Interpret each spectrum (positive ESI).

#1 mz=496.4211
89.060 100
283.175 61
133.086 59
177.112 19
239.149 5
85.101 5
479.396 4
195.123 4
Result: C26H58NO7+; most likely C26H54O7 as [M+NH4]+. No structure assigned. Class: Organooxygen compounds. Retention 5.7 min.
Candidates for C26H54O7 [M+NH4]+, with the chance of each: 3,6,9,12,15,18-Hexaoxadotriacontan-1-ol, CCCCCCCCCCCCCCOCCOCCOCCOCCOCCOCCO: 30%; CCCCCCCCCCCCC(C)OCCOCCOCCOCCOCCOCCO (in silico): 7%; other: 63%
Peak assignments: 85.101 C6H13+; 195.123 C8H19O5+; 239.149 C10H23O6+; 283.175 C12H27O7+; 479.396 C26H55O7+ loss of NH3

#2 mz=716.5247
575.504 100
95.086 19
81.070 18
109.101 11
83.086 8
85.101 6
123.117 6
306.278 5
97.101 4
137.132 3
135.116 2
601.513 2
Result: PE 34:2, C39H74NO8P, [M+H]+; phosphatidylethanolamine by its class-specific fragments. Retention 5.7 min.
Peak assignments: 81.070 C6H9+; 83.086 C6H11+; 85.101 C6H13+; 95.086 C7H11+; 109.101 C8H13+; 123.117 C9H15+; 306.278 C20H36NO+; 575.504 C37H67O4+

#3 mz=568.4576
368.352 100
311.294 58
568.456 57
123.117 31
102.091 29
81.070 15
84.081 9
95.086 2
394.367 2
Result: The ion is C33H62NO6+. Retention 5.7 min.
Peak assignments: 81.070 C6H9+; 84.081 C5H10N+; 102.091 C5H12NO+; 123.117 C9H15+; 311.294 C20H39O2+; 368.352 C23H46NO2+; 568.456 precursor

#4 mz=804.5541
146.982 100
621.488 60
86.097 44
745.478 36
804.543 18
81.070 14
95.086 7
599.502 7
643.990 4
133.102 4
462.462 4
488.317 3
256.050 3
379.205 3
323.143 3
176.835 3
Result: C44H80NNaO8P+; most likely C44H80NO8P as [M+Na]+. No structure assigned. Class: Glycerophospholipids. Retention 5.7 min.
Peak assignments: 81.070 C6H9+; 86.097 C5H12N+; 95.086 C7H11+; 146.982 C2H5NaO4P+; 745.478 C41H71NaO8P+ loss of C3H9N; 804.543 precursor

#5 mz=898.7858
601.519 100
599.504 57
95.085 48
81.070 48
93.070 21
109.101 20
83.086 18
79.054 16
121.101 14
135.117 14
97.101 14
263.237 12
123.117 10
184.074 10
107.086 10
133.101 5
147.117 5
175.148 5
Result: Level 3: TG 54:5 | C57H100O6 | [M+NH4]+. Retention 5.7 min.
Peak assignments: 79.054 C6H7+; 81.070 C6H9+; 83.086 C6H11+; 93.070 C7H9+; 95.085 C7H11+; 97.101 C7H13+; 107.086 C8H11+; 109.101 C8H13+; 121.101 C9H13+; 123.117 C9H15+; 133.101 C10H13+; 135.117 C10H15+; 147.117 C11H15+; 175.148 C13H19+; 263.237 C18H31O+; 599.504 C39H67O4+; 601.519 C39H69O4+

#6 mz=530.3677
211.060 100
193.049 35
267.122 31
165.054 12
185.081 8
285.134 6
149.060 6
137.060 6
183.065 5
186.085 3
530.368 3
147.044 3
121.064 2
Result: Unknown. Retention 5.8 min.

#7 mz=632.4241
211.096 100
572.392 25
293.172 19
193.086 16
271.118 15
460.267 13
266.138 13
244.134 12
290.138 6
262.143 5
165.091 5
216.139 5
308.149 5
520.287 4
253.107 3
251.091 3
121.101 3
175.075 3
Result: Not annotated. Retention 5.8 min.

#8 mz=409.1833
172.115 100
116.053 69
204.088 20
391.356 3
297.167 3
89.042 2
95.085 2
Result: Not annotated. Retention 5.8 min.

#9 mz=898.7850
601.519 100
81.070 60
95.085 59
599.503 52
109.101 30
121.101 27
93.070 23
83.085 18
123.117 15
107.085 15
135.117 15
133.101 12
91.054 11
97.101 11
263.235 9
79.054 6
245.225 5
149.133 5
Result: [M+NH4]+ of TG 54:5, C57H100O6 (rule-based lipid annotation). Sum composition; the individual chains are not resolved. Retention 5.8 min.
Peak assignments: 79.054 C6H7+; 81.070 C6H9+; 83.085 C6H11+; 91.054 C7H7+; 93.070 C7H9+; 95.085 C7H11+; 97.101 C7H13+; 107.085 C8H11+; 109.101 C8H13+; 121.101 C9H13+; 123.117 C9H15+; 133.101 C10H13+; 135.117 C10H15+; 149.133 C11H17+; 599.503 C39H67O4+; 601.519 C39H69O4+

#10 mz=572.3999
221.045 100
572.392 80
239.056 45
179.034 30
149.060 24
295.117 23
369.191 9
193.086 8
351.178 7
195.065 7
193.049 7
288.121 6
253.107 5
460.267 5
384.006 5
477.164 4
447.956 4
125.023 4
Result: No annotation. Retention 5.9 min.

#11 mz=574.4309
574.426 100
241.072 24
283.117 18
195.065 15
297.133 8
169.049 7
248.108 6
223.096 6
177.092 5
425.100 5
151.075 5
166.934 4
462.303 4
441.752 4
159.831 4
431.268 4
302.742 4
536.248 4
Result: Unassigned. Retention 6.0 min.

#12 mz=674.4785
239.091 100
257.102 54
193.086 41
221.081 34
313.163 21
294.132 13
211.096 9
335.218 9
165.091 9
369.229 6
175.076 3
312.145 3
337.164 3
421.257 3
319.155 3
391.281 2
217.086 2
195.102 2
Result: Not annotated. Retention 6.0 min.

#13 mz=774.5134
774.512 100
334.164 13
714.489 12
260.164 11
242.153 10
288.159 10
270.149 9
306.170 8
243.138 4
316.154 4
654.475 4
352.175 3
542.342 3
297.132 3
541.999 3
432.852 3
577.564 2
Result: No confident match or formula. Retention 6.0 min.

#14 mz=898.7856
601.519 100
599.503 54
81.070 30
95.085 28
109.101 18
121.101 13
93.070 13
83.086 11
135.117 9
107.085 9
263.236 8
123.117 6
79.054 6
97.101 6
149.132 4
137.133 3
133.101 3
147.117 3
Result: [M+NH4]+ of TG 54:5, C57H100O6 (rule-based lipid annotation). Retention 6.1 min.
Peak assignments: 79.054 C6H7+; 81.070 C6H9+; 83.086 C6H11+; 93.070 C7H9+; 95.085 C7H11+; 97.101 C7H13+; 107.085 C8H11+; 109.101 C8H13+; 121.101 C9H13+; 123.117 C9H15+; 135.117 C10H15+; 263.236 C18H31O+; 599.503 C39H67O4+; 601.519 C39H69O4+

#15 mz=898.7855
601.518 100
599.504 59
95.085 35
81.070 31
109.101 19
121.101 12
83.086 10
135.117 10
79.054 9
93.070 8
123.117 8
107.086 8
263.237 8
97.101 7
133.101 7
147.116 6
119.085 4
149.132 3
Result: triacylglycerol; TG 54:5; C57H100O6; [M+NH4]+. Only the total of carbons and double bonds is known. Retention 6.2 min.
Peak assignments: 79.054 C6H7+; 81.070 C6H9+; 83.086 C6H11+; 93.070 C7H9+; 95.085 C7H11+; 97.101 C7H13+; 107.086 C8H11+; 109.101 C8H13+; 121.101 C9H13+; 123.117 C9H15+; 133.101 C10H13+; 135.117 C10H15+; 147.116 C11H15+; 263.237 C18H31O+; 599.504 C39H67O4+; 601.518 C39H69O4+

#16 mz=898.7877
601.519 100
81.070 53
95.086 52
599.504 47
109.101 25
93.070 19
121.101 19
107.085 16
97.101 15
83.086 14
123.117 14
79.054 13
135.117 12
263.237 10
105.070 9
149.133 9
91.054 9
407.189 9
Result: [M+NH4]+ of TG 54:5, C57H100O6 (rule-based lipid annotation). Retention 6.2 min.
Peak assignments: 79.054 C6H7+; 81.070 C6H9+; 83.086 C6H11+; 91.054 C7H7+; 93.070 C7H9+; 95.086 C7H11+; 97.101 C7H13+; 105.070 C8H9+; 107.085 C8H11+; 109.101 C8H13+; 121.101 C9H13+; 123.117 C9H15+; 135.117 C10H15+; 149.133 C11H17+; 263.237 C18H31O+; 599.504 C39H67O4+; 601.519 C39H69O4+

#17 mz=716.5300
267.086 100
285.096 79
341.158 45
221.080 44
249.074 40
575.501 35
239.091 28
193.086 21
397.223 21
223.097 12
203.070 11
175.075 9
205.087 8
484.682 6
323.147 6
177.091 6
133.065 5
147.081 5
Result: Not annotated. Retention 6.3 min.

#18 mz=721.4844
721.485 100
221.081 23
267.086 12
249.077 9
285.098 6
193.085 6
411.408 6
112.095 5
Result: No confident match or formula. Retention 6.3 min.

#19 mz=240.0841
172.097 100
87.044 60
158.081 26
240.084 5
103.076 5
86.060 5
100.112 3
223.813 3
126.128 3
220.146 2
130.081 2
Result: C9H15NNaO5+; most likely C9H15NO5 as [M+Na]+. No structure assigned. Class: Carboxylic acids and derivatives. This ion alone may not settle the call. Retention 6.3 min.
Peak assignments: 86.060 C4H8NO+; 87.044 C4H7O2+; 103.076 C5H11O2+; 158.081 C7H12NO3+ loss of C2H3NaO2; 172.097 C8H14NO3+ loss of CHNaO2; 240.084 precursor

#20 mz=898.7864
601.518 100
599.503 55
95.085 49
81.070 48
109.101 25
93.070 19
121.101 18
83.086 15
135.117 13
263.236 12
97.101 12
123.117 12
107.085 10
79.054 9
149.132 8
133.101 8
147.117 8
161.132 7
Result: Lipid: TG 54:5 (C57H100O6, [M+NH4]+). Retention 6.3 min.
Peak assignments: 79.054 C6H7+; 81.070 C6H9+; 83.086 C6H11+; 93.070 C7H9+; 95.085 C7H11+; 97.101 C7H13+; 107.085 C8H11+; 109.101 C8H13+; 121.101 C9H13+; 123.117 C9H15+; 133.101 C10H13+; 135.117 C10H15+; 147.117 C11H15+; 149.132 C11H17+; 161.132 C12H17+; 263.236 C18H31O+; 599.503 C39H67O4+; 601.518 C39H69O4+

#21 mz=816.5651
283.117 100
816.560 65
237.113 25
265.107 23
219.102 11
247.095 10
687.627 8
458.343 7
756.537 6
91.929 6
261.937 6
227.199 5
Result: No annotation. Retention 6.3 min.

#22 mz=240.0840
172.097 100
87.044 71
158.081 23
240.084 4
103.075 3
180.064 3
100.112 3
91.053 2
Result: C9H15NNaO5+; most likely C9H15NO5 as [M+Na]+. No structure assigned. This ion alone may not settle the call. Retention 6.4 min.
Peak assignments: 87.044 C4H7O2+; 158.081 C7H12NO3+ loss of C2H3NaO2; 172.097 C8H14NO3+ loss of CHNaO2; 240.084 precursor

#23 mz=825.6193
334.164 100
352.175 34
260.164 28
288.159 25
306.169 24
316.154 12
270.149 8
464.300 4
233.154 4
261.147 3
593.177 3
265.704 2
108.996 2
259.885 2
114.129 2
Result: Not annotated. Retention 6.4 min.

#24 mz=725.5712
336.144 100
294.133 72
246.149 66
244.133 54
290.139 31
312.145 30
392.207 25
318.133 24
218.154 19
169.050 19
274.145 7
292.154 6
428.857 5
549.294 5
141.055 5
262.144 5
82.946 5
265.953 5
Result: Unassigned. Retention 6.4 min.

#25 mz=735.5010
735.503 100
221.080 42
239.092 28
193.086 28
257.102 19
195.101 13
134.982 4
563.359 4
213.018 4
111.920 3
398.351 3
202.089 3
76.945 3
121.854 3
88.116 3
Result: Unknown. Retention 6.4 min.

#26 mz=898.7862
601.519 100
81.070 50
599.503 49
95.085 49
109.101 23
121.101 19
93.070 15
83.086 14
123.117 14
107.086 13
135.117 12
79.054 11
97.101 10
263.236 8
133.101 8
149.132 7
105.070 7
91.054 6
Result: Lipid: TG 54:5 (C57H100O6, [M+NH4]+). Retention 6.4 min.
Peak assignments: 79.054 C6H7+; 81.070 C6H9+; 83.086 C6H11+; 91.054 C7H7+; 93.070 C7H9+; 95.085 C7H11+; 97.101 C7H13+; 105.070 C8H9+; 107.086 C8H11+; 109.101 C8H13+; 121.101 C9H13+; 123.117 C9H15+; 133.101 C10H13+; 135.117 C10H15+; 149.132 C11H17+; 263.236 C18H31O+; 599.503 C39H67O4+; 601.519 C39H69O4+

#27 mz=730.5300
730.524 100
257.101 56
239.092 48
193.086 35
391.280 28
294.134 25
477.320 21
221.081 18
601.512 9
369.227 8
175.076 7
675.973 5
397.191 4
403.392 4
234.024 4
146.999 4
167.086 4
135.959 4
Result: Not annotated. Retention 6.4 min.

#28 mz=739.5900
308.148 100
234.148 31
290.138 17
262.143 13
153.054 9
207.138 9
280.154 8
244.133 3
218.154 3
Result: Unassigned. Retention 6.5 min.

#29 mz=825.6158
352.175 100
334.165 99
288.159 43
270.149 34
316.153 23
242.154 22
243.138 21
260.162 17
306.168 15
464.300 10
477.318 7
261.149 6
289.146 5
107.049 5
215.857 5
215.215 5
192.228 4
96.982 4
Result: Unassigned. Retention 6.5 min.

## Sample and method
Instrument: Q-Exactive
Run type: blank
Data set: Corn Time Laps II
